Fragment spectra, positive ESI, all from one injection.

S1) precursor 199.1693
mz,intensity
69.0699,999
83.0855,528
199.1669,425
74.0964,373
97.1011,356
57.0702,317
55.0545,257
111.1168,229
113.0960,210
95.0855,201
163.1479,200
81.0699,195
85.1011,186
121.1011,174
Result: Peaks explained: 97.1011 C7H13+, 83.0855 C6H11+, 69.0699 C5H9+, 57.0702 C4H9+. Composition C12H23O2+; not identified further. (p = 1.00). RT = 0.1 min.
Possible structures (probability): 5-Dodecanolide, CCCCCCCC1CCCC(=O)O1 as [M+H]+ (0.30); 3-hydroxylauric acid, CCCCCCCCCC(O)CC(=O)O as [M+H-H2O]+ (0.03); none of these (0.67)

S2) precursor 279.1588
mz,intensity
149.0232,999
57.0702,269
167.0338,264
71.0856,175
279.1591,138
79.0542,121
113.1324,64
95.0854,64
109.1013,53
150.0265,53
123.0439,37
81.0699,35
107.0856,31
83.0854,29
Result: Ion C16H23O4+, likely [M+H]+ of C16H22O4; structure open. Likely class: Benzene and substituted derivatives. (p = 0.94). RT = 0.1 min.
Possible structures for C16H22O4 [M+H]+ (probability): Mono(2-ethylhexyl) terephthalate, CCCCC(CC)COC(=O)c1ccc(C(=O)O)cc1 (0.17); 4-octoxycarbonylbenzoic acid, CCCCCCCCOC(=O)c1ccc(C(=O)O)cc1 (0.03); 3-(2-ethylhexoxycarbonyl)benzoic acid, CCCCC(CC)COC(=O)c1cccc(C(=O)O)c1 (0.03); none of these (0.77)

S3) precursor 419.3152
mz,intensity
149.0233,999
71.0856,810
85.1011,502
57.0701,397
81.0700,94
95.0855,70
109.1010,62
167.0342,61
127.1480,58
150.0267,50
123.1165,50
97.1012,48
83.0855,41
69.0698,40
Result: Fragments: 149.0233 C8H5O3+, 85.1011 C6H13+, 71.0856 C5H11+, 57.0701 C4H9+. Composition C26H43O4+; not identified further. (p = 1.00). RT = 0.1 min

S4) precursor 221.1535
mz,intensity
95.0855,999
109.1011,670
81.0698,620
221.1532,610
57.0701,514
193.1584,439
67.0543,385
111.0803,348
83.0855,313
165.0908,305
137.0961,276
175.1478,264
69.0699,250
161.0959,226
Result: Fragments: 109.1011 C8H13+, 95.0855 C7H11+, 81.0698 C6H9+. Composition C14H21O2+; not identified further. (p = 1.00). RT = 0.1 min

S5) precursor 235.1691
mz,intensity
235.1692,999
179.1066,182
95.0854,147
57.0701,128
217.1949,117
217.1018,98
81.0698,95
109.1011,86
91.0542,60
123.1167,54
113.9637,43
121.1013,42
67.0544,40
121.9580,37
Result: Assigned ions: 179.1066 C11H15O2+, 95.0854 C7H11+. Ion C15H23O2+, likely [M+H]+ of C15H22O2; structure open. (p = 0.95). RT = 0.1 min.
Possible structures for C15H22O2 [M+H]+ (probability): 3,5-Ditert-butyl-4-hydroxybenzaldehyde, CC(C)(C)c1cc(C=O)cc(C(C)(C)C)c1O (0.11); 3,5-Di-tert-butylsalicylaldehyde, CC(C)(C)c1cc(C=O)c(O)c(C(C)(C)C)c1 (0.11); 3,5-Di-tert-butylbenzoic acid, CC(C)(C)c1cc(C(=O)O)cc(C(C)(C)C)c1 (0.04); none of these (0.74)

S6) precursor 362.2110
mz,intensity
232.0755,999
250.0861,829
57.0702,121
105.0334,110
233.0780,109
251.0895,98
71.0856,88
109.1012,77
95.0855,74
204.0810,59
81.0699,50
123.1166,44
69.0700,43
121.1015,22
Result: [M+H]+ of C24H27NO2. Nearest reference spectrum Octocrylene, CCCCC(CC)COC(=O)C(C#N)=C(c1ccccc1)c1ccccc1; the fit is partial, so an isomer is as likely. Belongs to Benzene and substituted derivatives. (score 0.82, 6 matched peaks). RT = 0.1 min

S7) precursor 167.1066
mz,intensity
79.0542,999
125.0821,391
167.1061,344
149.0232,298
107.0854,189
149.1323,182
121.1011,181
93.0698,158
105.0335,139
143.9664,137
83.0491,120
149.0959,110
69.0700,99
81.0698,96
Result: Composition C10H15O2+; not identified further. (p = 0.98). RT = 0.1 min

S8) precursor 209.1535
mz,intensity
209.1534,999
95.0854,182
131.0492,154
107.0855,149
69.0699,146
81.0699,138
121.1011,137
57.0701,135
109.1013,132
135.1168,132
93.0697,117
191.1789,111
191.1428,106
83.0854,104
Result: Composition C13H21O2+; not identified further. (p = 1.00). RT = 0.2 min

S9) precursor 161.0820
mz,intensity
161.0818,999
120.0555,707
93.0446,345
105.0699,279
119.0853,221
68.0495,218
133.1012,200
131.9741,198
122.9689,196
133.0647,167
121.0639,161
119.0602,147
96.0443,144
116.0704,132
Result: Composition C8H9N4+; not identified further. (p = 1.00). RT = 0.2 min

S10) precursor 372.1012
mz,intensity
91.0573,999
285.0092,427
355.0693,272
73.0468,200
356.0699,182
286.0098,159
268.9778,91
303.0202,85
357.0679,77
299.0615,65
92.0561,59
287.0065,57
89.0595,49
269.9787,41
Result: Unassigned. RT = 0.2 min

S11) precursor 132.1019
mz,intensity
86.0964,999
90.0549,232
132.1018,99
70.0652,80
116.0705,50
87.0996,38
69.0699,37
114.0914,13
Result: Fragments: 116.0705 C5H10NO2+, 90.0549 C3H8NO2+, 86.0964 C5H12N+, 70.0652 C4H8N+. Composition C6H14NO2+; not identified further. Likely class: Carboxylic acids and derivatives. (p = 1.00). RT = 0.3 min

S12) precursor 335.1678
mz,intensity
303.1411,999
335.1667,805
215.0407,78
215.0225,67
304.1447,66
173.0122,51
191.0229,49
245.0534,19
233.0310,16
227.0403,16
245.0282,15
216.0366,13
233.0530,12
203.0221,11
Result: Unassigned. RT = 0.3 min

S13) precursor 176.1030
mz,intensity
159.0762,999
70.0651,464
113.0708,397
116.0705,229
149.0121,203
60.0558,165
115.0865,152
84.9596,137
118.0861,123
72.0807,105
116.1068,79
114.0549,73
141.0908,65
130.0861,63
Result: Fragment formulas: 159.0762 C6H11N2O3+, 70.0651 C4H8N+. Tentative: Citrulline (C6H13N3O3, [M+H]+), NC(=O)NCCCC(N)C(=O)O, or a close isomer. (Organic acids and derivatives > Carboxylic acids and derivatives). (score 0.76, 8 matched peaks). RT = 0.3 min

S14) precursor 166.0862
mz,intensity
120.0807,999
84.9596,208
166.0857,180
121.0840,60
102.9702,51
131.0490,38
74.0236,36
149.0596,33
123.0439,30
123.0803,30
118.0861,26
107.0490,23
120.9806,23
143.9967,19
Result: Composition C9H12NO2+; not identified further. (p = 1.00). RT = 0.4 min

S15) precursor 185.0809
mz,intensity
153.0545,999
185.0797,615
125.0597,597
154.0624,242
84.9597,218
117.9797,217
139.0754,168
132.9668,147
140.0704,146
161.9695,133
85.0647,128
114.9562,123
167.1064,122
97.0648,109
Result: Main product ions: 153.0545 C8H9O3+, 139.0754 C8H11O2+, 125.0597 C7H9O2+, 85.0647 C5H9O+. Composition C9H13O4+; not identified further. (p = 1.00). RT = 0.4 min.
Possible structures for C9H12O4 [M+H]+ (probability): 3,4,5-Trimethoxyphenol, COc1cc(O)cc(OC)c1OC (0.07); 5-methoxy-4,10-dioxatricyclo[5.2.1.02,6]decan-3-one, COC1OC(=O)C2C3CCC(O3)C12 (0.05); none of these (0.88)

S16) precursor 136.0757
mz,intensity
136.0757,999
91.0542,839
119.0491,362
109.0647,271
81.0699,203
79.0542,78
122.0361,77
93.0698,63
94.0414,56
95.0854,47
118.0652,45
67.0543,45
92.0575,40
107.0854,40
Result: Composition C8H10NO+; not identified further. (p = 1.00). RT = 0.4 min

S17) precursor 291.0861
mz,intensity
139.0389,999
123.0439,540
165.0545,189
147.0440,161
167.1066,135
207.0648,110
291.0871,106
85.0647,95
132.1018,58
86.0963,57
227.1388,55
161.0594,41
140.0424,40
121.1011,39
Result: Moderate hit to epicatechin, c12c(O)cc(O)cc1OC(c1ccc(O)c(O)c1)C(O)C2; C15H14O6 as [M+H]+. The formula is firmer than the structure. Could also be 3`,4,4`,5,7-Pentahydroxyflavan (Oc1cc(O)c2c(c1)OC(c1ccc(O)c(O)c1)CC2O). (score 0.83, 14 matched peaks). RT = 0.4 min

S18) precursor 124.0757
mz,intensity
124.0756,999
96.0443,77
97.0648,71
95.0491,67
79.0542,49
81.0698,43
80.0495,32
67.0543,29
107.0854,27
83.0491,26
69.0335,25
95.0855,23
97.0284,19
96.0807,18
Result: Fragment formulas: 97.0648 C6H9O+, 96.0443 C5H6NO+, 95.0491 C6H7O+. Composition C7H10NO+; not identified further. (p = 0.97). RT = 0.4 min

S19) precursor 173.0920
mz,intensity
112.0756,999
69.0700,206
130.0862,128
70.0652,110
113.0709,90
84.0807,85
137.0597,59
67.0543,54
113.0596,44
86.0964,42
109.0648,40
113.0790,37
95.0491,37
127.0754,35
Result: Main product ions: 112.0756 C6H10NO+, 69.0700 C5H9+. Composition C7H13N2O3+; not identified further. (p = 0.99). RT = 0.5 min

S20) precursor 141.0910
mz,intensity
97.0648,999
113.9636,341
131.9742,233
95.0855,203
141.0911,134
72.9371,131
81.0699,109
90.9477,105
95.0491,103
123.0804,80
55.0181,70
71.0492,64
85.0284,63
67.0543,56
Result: Composition C8H13O2+; not identified further. (p = 0.99). RT = 0.5 min

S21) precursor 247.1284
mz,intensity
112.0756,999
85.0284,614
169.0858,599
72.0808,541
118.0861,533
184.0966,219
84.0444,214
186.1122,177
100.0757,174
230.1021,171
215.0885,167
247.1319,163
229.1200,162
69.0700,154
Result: Ion C10H19N2O5+, likely [M+H]+ of C10H18N2O5; structure open. (p = 0.96). RT = 0.5 min.
Possible structures for C10H18N2O5 [M+H]+ (probability): gamma-glutamylvaline, CC(C)C(NC(=O)CCC(N)C(=O)O)C(=O)O (0.10); none of these (0.90)

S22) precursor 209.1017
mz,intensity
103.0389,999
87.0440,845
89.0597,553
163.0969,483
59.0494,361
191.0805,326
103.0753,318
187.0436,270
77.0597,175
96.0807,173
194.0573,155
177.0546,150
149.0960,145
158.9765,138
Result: Composition C8H17O6+; not identified further. (p = 0.99). RT = 0.6 min

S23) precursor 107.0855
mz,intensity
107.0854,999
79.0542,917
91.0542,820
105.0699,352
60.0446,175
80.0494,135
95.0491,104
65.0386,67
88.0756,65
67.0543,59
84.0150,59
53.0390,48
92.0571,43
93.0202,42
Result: Composition C8H11+; not identified further. Possibly formed in the source. (p = 1.00). RT = 0.6 min

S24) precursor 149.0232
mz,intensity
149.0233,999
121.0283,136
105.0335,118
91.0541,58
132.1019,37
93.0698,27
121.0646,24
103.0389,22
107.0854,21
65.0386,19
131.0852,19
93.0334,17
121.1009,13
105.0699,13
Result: Main product ions: 121.0283 C7H5O2+, 105.0335 C7H5O+, 65.0386 C5H5+. Composition C8H5O3+; not identified further. (p = 0.99). RT = 0.6 min

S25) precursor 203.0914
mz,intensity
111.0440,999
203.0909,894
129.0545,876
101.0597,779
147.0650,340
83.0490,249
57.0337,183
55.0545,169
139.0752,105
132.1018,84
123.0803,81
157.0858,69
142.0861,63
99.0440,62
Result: Composition C9H15O5+; not identified further. (p = 1.00). RT = 0.6 min.
Possible structures (probability): 6-(2,3-dihydroxypropoxy)-6-oxohexanoic acid, O=C(O)CCCCC(=O)OCC(O)CO as [M+H-H2O]+ (0.09); 6-(oxiran-2-ylmethoxy)-6-oxohexanoic acid, O=C(O)CCCCC(=O)OCC1CO1 as [M+H]+ (0.03); O=C1CCCCC(=O)OCC(O)CO1 as [M+H]+ (in silico) (0.03); none of these (0.85)

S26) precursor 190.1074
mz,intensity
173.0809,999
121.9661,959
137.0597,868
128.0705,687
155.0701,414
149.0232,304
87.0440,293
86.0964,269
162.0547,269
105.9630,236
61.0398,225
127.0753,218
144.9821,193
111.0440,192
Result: Composition C8H16NO4+; not identified further. (p = 1.00). RT = 0.6 min

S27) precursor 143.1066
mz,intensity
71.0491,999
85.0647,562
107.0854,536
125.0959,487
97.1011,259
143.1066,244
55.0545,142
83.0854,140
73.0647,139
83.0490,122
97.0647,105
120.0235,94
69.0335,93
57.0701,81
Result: Composition C8H15O2+; not identified further. (p = 1.00). RT = 0.6 min

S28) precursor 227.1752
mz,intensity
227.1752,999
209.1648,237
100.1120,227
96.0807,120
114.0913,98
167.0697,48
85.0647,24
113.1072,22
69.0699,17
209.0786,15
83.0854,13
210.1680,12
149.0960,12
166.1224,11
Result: Composition C12H23N2O2+; not identified further. (p = 0.99). RT = 0.7 min

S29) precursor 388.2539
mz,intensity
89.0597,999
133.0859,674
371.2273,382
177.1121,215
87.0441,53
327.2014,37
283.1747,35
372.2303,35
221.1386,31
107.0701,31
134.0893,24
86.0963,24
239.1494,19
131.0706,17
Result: Peaks explained: 371.2273 C16H35O9+, 177.1121 C8H17O4+, 133.0859 C6H13O3+, 89.0597 C4H9O2+. C16H34O9, seen as [M+NH4]+; assigned to Octaethylene glycol, OCCOCCOCCOCCOCCOCCOCCOCCO. (p = 0.91). RT = 0.7 min.
Possible structures for C16H34O9 [M+NH4]+ (probability): Octaethylene glycol, OCCOCCOCCOCCOCCOCCOCCOCCO (0.91); none of these (0.09)

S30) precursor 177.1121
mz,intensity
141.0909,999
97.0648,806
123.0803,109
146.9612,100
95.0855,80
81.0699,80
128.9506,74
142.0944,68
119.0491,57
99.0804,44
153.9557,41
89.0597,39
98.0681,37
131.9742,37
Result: Fragment formulas: 141.0909 C8H13O2+, 123.0803 C8H11O+, 99.0804 C6H11O+, 97.0648 C6H9O+, 95.0855 C7H11+, 81.0699 C6H9+. Ion C8H17O4+, likely [M+H]+ of C8H16O4; structure open. (p = 0.95). RT = 0.7 min.
Possible structures for C8H16O4 [M+H]+ (probability): CC(O)C1(O)CCC(O)OC1C (in silico) (0.18); 2,3-Dihydropyrenophorolic acid, CC(O)CCC(O)CCC(=O)O (0.04); none of these (0.78)

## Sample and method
Mass spectrometer: Q Exactive
Method: C18 positive ESI Q Exactive Plus
Run type: pooled QC
Data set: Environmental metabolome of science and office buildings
